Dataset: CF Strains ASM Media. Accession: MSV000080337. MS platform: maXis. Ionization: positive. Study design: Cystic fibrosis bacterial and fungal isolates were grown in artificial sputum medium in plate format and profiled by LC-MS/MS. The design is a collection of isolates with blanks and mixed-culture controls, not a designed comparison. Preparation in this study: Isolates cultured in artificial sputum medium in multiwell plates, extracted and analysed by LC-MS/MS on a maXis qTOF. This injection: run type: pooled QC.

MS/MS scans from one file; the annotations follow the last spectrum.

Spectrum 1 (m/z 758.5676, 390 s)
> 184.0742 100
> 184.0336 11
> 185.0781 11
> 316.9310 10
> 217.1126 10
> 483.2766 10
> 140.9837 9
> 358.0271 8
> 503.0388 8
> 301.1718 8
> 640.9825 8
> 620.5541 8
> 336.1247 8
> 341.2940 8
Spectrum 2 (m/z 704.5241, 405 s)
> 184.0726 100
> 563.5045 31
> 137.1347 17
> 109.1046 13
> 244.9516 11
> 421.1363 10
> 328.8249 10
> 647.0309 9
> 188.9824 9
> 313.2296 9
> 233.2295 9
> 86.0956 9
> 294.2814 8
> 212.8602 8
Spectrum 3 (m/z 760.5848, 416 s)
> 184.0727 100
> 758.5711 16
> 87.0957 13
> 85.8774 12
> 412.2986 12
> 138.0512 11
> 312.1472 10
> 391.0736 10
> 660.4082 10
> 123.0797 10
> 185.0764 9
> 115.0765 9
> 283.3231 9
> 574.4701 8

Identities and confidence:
1 (758.5676): phosphatidylcholine; PC 34:2; C42H80NO8P; [M+H]+. Only the total of carbons and double bonds is known.
2 (704.5241): The ion is C38H75NO8P+.
3 (760.5848): PC 34:1, C42H82NO8P, [M+H]+; phosphatidylcholine by its class-specific fragments.
